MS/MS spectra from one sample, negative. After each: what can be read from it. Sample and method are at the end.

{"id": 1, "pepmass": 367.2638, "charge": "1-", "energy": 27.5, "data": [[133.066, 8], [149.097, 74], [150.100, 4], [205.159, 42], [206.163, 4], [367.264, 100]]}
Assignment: C25H35O2-; most likely C25H36O2 as [M-H]-. No structure assigned. Confidence 1.00.
Structure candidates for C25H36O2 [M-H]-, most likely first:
- CC(C)(C)CC(C)(C)c1ccc(O)c(Cc2cc(C(C)(C)C)ccc2O)c1 (in silico) (0.18)
- CC(C)(C)c1cc(Cc2cccc(C(C)(C)C)c2O)c(O)c(C(C)(C)C)c1 (0.04)
- CC(C)(C)c1ccc(O)c(Cc2cc(C(C)(C)C)cc(C(C)(C)C)c2O)c1 (in silico) (0.03)
- not listed (0.75)
Peak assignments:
- 367.264 = C25H35O2- precursor
- 205.159 = C14H21O-
- 149.097 = C10H13O-
- 133.066 = C9H9O-

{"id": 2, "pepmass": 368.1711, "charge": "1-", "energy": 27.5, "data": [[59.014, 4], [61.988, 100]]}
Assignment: Composition C18H26NO7-; not identified further. Confidence 0.94.
Peak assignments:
- 59.014 = C2H3O2-

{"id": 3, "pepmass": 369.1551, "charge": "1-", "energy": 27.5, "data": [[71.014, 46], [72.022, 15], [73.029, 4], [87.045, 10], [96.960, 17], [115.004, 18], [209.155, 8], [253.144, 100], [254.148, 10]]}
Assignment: C18H25O8-; most likely C18H26O8 as [M-H]-. No structure assigned. Confidence 0.92.
Peak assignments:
- 253.144 = C14H21O4-
- 209.155 = C13H21O2-
- 115.004 = C4H3O4-
- 87.045 = C4H7O2-
- 73.029 = C3H5O2-
- 71.014 = C3H3O2-

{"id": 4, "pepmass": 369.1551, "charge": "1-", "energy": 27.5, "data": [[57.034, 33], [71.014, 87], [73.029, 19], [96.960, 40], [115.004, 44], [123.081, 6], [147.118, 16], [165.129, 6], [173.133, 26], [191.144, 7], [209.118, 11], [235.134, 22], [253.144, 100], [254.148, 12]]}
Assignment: Composition C18H25O8-; not identified further. Confidence 0.95.
Peak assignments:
- 253.144 = C14H21O4-
- 191.144 = C13H19O-
- 173.133 = C13H17-
- 165.129 = C11H17O-
- 147.118 = C11H15-
- 123.081 = C8H11O-
- 115.004 = C4H3O4-
- 73.029 = C3H5O2-
- 71.014 = C3H3O2-
- 57.034 = C3H5O-

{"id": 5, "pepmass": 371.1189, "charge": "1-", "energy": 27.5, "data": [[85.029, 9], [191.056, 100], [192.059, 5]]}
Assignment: C13H23O12-; most likely C13H24O12 as [M-H]-. No structure assigned. Likely class: Organooxygen compounds. Confidence 0.95.
Peak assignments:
- 191.056 = C7H11O6-
- 85.029 = C4H5O2-

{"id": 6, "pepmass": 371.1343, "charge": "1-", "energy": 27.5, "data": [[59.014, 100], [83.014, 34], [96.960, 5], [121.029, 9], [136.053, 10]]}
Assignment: Composition C17H23O9-; not identified further. Confidence 0.91.
Peak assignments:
- 121.029 = C7H5O2-
- 83.014 = C4H3O2-
- 59.014 = C2H3O2-

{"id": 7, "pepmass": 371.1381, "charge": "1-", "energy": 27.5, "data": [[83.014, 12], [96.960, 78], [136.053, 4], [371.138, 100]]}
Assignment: C14H27O9S-; most likely C14H28O9S as [M-H]-. No structure assigned. Confidence 0.96.
Peak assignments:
- 371.138 = C14H27O9S- precursor
- 96.960 = HO4S-
- 83.014 = C4H3O2-

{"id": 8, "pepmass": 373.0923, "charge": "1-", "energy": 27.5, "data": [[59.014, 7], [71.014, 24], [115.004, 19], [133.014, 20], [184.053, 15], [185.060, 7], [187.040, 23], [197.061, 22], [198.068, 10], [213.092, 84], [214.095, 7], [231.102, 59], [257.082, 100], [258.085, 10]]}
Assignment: C19H17O8-; most likely C19H18O8 as [M-H]-. No structure assigned. Confidence 0.94.
Peak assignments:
- 257.082 = C15H13O4-
- 213.092 = C14H13O2-
- 197.061 = C13H9O2-
- 187.040 = C11H7O3-
- 184.053 = C12H8O2-•
- 133.014 = C4H5O5-
- 115.004 = C4H3O4-
- 71.014 = C3H3O2-
- 59.014 = C2H3O2-

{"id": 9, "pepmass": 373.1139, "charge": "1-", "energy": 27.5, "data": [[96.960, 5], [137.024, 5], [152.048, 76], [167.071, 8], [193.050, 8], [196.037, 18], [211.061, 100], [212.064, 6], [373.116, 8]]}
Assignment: C16H21O10-; most likely C16H22O10 as [M-H]-. No structure assigned. Likely class: Organooxygen compounds. Confidence 0.99.
Peak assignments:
- 373.116 = C16H21O10- precursor
- 211.061 = C10H11O5-
- 196.037 = C9H8O5-•
- 193.050 = C10H9O4-
- 167.071 = C9H11O3-
- 152.048 = C8H8O3-•
- 137.024 = C7H5O3-

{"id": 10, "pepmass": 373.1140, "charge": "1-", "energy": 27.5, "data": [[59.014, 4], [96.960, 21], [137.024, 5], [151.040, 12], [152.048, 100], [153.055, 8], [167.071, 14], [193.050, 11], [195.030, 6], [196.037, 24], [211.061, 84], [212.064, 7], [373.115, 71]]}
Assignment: C16H21O10-; most likely C16H22O10 as [M-H]-. No structure assigned. Likely class: Organooxygen compounds. Confidence 0.98.
Peak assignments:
- 373.115 = C16H21O10- precursor
- 211.061 = C10H11O5-
- 196.037 = C9H8O5-•
- 195.030 = C9H7O5-
- 193.050 = C10H9O4-
- 167.071 = C9H11O3-
- 153.055 = C8H9O3-
- 152.048 = C8H8O3-•
- 151.040 = C8H7O3-
- 137.024 = C7H5O3-
- 59.014 = C2H3O2-

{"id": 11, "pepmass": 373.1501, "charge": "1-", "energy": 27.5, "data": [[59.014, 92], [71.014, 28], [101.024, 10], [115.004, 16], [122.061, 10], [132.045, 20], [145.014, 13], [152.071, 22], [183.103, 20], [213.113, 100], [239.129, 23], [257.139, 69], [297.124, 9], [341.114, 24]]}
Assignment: C17H25O9-; most likely C17H26O9 as [M-H]-. No structure assigned. Confidence 0.98.
Peak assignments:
- 257.139 = C13H21O5-
- 239.129 = C13H19O4-
- 213.113 = C11H17O4-
- 183.103 = C10H15O3-
- 145.014 = C5H5O5-
- 115.004 = C4H3O4-
- 101.024 = C4H5O3-
- 71.014 = C3H3O2-
- 59.014 = C2H3O2-

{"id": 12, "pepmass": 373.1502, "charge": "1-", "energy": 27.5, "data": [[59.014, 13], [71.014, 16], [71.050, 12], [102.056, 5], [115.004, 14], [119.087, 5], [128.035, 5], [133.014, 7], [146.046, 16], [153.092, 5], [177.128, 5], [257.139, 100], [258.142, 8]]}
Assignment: C17H25O9-; most likely C17H26O9 as [M-H]-. No structure assigned. Confidence 0.97.
Peak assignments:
- 257.139 = C13H21O5-
- 177.128 = C12H17O-
- 153.092 = C9H13O2-
- 133.014 = C4H5O5-
- 119.087 = C9H11-
- 115.004 = C4H3O4-
- 71.050 = C4H7O-
- 71.014 = C3H3O2-
- 59.014 = C2H3O2-

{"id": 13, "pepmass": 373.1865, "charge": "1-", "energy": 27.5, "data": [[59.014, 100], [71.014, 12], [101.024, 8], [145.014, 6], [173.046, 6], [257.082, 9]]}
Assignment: C18H29O8-; most likely C18H30O8 as [M-H]-. No structure assigned. Confidence 0.93.
Peak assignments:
- 257.082 = C15H13O4-
- 173.046 = C7H9O5-
- 145.014 = C5H5O5-
- 101.024 = C4H5O3-
- 71.014 = C3H3O2-
- 59.014 = C2H3O2-

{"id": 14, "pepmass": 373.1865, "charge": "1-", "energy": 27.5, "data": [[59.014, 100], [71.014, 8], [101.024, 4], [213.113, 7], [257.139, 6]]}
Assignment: C18H29O8-; most likely C18H30O8 as [M-H]-. No structure assigned. Confidence 0.95.
Peak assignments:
- 213.113 = C11H17O4-
- 101.024 = C4H5O3-
- 71.014 = C3H3O2-
- 59.014 = C2H3O2-

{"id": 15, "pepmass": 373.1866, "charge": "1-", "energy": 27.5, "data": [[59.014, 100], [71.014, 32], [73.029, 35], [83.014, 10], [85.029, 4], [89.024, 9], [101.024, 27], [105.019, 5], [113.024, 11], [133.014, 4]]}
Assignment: Formula C18H30O8, ion [M-H]-. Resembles 2-[2-[(Z)-pent-2-enyl]-3-[3,4,5-trihydroxy-6-(hydroxymethyl)oxan-2-yl]oxycyclopentyl]acetic acid (C(C=CCC)C1C(CC(=O)O)CCC1OC1OC(CO)C(O)C(O)C1O) but not peak for peak; possibly an isomer. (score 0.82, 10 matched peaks).
Peak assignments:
- 113.024 = C5H5O3-
- 101.024 = C4H5O3-
- 89.024 = C3H5O3-
- 85.029 = C4H5O2-
- 83.014 = C4H3O2-
- 73.029 = C3H5O2-
- 71.014 = C3H3O2-
- 59.014 = C2H3O2-

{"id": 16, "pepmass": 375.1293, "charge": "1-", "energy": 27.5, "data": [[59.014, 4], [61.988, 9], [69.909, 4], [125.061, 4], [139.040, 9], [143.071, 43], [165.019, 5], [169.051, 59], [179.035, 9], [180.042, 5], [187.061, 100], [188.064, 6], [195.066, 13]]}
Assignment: Composition C16H23O10-; not identified further. Confidence 0.98.
Peak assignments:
- 195.066 = C10H11O4-
- 187.061 = C8H11O5-
- 179.035 = C9H7O4-
- 169.051 = C8H9O4-
- 165.019 = C8H5O4-
- 143.071 = C7H11O3-
- 139.040 = C7H7O3-
- 125.061 = C7H9O2-
- 59.014 = C2H3O2-

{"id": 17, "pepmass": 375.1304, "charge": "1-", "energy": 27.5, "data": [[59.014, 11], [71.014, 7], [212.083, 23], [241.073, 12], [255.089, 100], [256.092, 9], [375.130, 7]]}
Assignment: Level 2: Riboflavin | C17H20N4O6 | [M-H]- | Cc1cc2nc3c(=O)[nH]c(=O)nc-3n(CC(O)C(O)C(O)CO)c2cc1C.
Peak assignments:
- 375.130 = C17H19N4O6- precursor
- 241.073 = C11H13O6-
- 212.083 = C12H10N3O-
- 71.014 = C3H3O2-
- 59.014 = C2H3O2-

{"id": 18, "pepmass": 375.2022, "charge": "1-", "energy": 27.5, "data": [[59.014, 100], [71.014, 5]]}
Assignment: Composition C18H31O8-; not identified further. Confidence 1.00.
Peak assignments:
- 71.014 = C3H3O2-
- 59.014 = C2H3O2-

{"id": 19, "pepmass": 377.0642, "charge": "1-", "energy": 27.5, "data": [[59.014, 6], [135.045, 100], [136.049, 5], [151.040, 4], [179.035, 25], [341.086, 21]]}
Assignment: C15H18ClO9-; most likely C15H18O9 as [M+Cl]-. No structure assigned. Confidence 0.96.
Peak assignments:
- 179.035 = C9H7O4-
- 151.040 = C8H7O3-
- 135.045 = C8H7O2-
- 59.014 = C2H3O2-

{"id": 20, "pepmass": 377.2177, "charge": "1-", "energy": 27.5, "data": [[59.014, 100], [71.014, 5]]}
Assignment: C18H33O8-; most likely C18H34O8 as [M-H]-. No structure assigned. Confidence 0.97.
Peak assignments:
- 71.014 = C3H3O2-
- 59.014 = C2H3O2-

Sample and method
Source given for the study: Solanum nigrum
Mass spectrometer: Q Exactive
Project: Reference metabolome of Solanum nigrum, several tissues, redundant spectra removed
